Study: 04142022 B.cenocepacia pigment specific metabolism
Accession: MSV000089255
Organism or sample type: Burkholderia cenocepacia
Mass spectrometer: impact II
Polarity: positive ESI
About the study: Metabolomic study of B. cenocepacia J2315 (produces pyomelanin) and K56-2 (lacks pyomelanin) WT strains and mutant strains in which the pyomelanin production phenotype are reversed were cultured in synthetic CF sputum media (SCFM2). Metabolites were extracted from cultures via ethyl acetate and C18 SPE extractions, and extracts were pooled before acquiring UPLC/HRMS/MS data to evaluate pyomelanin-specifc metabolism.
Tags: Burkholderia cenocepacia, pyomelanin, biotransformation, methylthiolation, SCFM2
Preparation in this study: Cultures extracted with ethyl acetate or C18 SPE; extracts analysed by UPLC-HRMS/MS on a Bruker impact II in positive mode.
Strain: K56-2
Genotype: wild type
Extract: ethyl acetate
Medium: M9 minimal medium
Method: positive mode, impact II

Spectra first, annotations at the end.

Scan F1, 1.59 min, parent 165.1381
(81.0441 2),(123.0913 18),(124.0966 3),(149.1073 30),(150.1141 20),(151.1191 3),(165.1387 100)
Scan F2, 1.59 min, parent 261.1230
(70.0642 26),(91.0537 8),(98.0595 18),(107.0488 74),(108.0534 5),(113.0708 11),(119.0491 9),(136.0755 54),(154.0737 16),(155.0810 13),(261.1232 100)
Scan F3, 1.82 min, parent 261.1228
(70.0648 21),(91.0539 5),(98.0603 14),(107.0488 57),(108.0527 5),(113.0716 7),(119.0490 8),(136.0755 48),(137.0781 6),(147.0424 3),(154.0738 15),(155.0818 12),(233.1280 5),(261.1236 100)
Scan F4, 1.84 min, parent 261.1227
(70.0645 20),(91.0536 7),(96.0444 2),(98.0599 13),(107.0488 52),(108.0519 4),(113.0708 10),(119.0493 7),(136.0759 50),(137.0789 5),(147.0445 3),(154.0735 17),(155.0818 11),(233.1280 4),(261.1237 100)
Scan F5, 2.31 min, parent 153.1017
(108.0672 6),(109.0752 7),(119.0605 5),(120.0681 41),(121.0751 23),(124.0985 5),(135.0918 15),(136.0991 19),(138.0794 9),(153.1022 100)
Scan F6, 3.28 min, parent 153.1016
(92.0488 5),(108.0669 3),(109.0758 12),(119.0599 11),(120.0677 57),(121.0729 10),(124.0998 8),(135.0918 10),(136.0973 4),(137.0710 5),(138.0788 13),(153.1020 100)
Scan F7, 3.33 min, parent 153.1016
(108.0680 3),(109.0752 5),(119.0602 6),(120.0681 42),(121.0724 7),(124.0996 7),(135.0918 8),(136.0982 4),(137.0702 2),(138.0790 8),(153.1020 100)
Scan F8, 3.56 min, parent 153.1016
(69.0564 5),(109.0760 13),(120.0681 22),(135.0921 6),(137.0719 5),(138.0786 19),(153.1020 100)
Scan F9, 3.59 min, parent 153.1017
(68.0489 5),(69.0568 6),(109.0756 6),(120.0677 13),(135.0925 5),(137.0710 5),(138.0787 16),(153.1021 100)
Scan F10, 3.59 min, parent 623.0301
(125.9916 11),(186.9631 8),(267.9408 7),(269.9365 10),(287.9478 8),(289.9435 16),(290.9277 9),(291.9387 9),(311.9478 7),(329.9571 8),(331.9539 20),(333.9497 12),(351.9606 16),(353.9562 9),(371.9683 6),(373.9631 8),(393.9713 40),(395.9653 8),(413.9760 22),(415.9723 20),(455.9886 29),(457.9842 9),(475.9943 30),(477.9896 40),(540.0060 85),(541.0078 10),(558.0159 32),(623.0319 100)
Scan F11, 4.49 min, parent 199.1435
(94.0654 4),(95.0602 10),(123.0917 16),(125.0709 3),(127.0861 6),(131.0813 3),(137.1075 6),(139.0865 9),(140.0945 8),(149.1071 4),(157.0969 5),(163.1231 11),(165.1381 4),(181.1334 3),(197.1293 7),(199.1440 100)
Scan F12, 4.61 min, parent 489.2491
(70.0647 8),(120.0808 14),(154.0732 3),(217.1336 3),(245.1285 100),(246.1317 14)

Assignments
F1 (165.1381): Likely formula C10H16N2 ([M+H]+, ion C10H17N2+).
Ranked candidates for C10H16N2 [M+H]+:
CC(C)c1cnc2n1CCCC2 (0.07)
2,5-Diisopropyl-pyrazine, CC(C)c1cnc(C(C)C)cn1 (0.04)
none of these (0.89)
Assigned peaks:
81.0441 C4H5N2+
123.0913 C7H11N2+
149.1073 C9H13N2+
150.1141 C9H14N2+•
165.1387 C10H17N2+ (precursor)
F2 (261.1230): C14H16N2O3, seen as [M+H]+. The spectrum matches cyclo(tyrosyl-prolyl), O=C1C(Cc2ccc(O)cc2)N=C(O)C2CCCN12 (MSI level 2). Compound class: Organic acids and derivatives > Carboxylic acids and derivatives.
Assigned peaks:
70.0642 C4H8N+ pyrrolinium (proline/pyrrolidine immonium)
91.0537 C7H7+ benzyl/tropylium
98.0595 C5H8NO+
107.0488 C7H7O+ hydroxybenzyl
113.0708 C5H9N2O+
119.0491 C8H7O+
136.0755 C8H10NO+ tyrosine immonium
154.0737 C7H10N2O2+•
155.0810 C7H11N2O2+ from *C1N=C(O)C2CCCN2C1=O
261.1232 C14H17N2O3+ (precursor)
F3 (261.1228): [M+H]+ of cyclo(tyrosyl-prolyl) (C14H16N2O3); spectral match. c1cc(O)ccc1CC1N=C(O)C2CCCN2C1=O. Belongs to Carboxylic acids and derivatives.
Assigned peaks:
70.0648 C4H8N+ pyrrolinium (proline/pyrrolidine immonium)
91.0539 C7H7+ benzyl/tropylium
98.0603 C5H8NO+
107.0488 C7H7O+ hydroxybenzyl
113.0716 C5H9N2O+
119.0490 C8H7O+
136.0755 C8H10NO+ tyrosine immonium
154.0738 C7H10N2O2+•
155.0818 C7H11N2O2+ from *C1N=C(O)C2CCCN2C1=O
233.1280 C13H17N2O2+
261.1236 C14H17N2O3+ (precursor)
F4 (261.1227): Level 2: cyclo(tyrosyl-prolyl) | C14H16N2O3 | [M+H]+ | O=C1C(Cc2ccc(O)cc2)N=C(O)C2CCCN12 Stereochemistry is not determined. Compound class: Carboxylic acids and derivatives.
Assigned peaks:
70.0645 C4H8N+ pyrrolinium (proline/pyrrolidine immonium)
91.0536 C7H7+ benzyl/tropylium
98.0599 C5H8NO+
107.0488 C7H7O+ hydroxybenzyl
113.0708 C5H9N2O+
119.0493 C8H7O+
136.0759 C8H10NO+ tyrosine immonium
147.0445 C9H7O2+
154.0735 C7H10N2O2+•
155.0818 C7H11N2O2+ from *C1N=C(O)C2CCCN2C1=O
233.1280 C13H17N2O2+
261.1237 C14H17N2O3+ (precursor)
F5 (153.1017): Likely formula C8H12N2O ([M+H]+, ion C8H13N2O+).
Assigned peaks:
108.0672 C6H8N2+•
109.0752 C6H9N2+
119.0605 C7H7N2+
120.0681 C7H8N2+•
121.0751 C7H9N2+
135.0918 C8H11N2+
136.0991 C8H12N2+•
138.0794 C7H10N2O+•
153.1022 C8H13N2O+ (precursor)
F6 (153.1016): Likely formula C8H12N2O ([M+H]+, ion C8H13N2O+). Estimated probability 0.84.
Assigned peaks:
92.0488 C6H6N+
109.0758 C6H9N2+
119.0599 C7H7N2+
120.0677 C7H8N2+•
135.0918 C8H11N2+
137.0710 C7H9N2O+
138.0788 C7H10N2O+•
153.1020 C8H13N2O+ (precursor)
F7 (153.1016): Likely formula C8H12N2O ([M+H]+, ion C8H13N2O+).
Assigned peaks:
109.0752 C6H9N2+
119.0602 C7H7N2+
120.0681 C7H8N2+•
135.0918 C8H11N2+
137.0702 C7H9N2O+
138.0790 C7H10N2O+•
153.1020 C8H13N2O+ (precursor)
F8 (153.1016): Likely formula C8H12N2O ([M+H]+, ion C8H13N2O+). Estimated probability 0.77.
Assigned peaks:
109.0760 C6H9N2+
120.0681 C7H8N2+•
135.0921 C8H11N2+
138.0786 C7H10N2O+•
153.1020 C8H13N2O+ (precursor)
F9 (153.1017): Likely formula C8H12N2O ([M+H]+, ion C8H13N2O+). Estimated probability 0.89.
Assigned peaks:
68.0489 C4H6N+
109.0756 C6H9N2+
120.0677 C7H8N2+•
137.0710 C7H9N2O+
138.0787 C7H10N2O+•
153.1021 C8H13N2O+ (precursor)
F10 (623.0301): No confident match or formula.
F11 (199.1435): Best ion formula, uncertain: C10H19N2O2+. Estimated probability 0.76.
Assigned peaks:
94.0654 C6H8N+
95.0602 C5H7N2+
123.0917 C7H11N2+
125.0709 C6H9N2O+
127.0861 C6H11N2O+
131.0813 C5H11N2O2+
137.1075 C8H13N2+
139.0865 C7H11N2O+
149.1071 C9H13N2+
157.0969 C7H13N2O2+
163.1231 C10H15N2+
181.1334 C10H17N2O+
199.1440 C10H19N2O2+ (precursor)
F12 (489.2491): Composition C28H33N4O4+; not identified further. Likely class: Carboxylic acids and derivatives. Estimated probability 1.00.
Assigned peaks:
70.0647 C4H8N+
120.0808 C8H10N+
245.1285 C14H17N2O2+
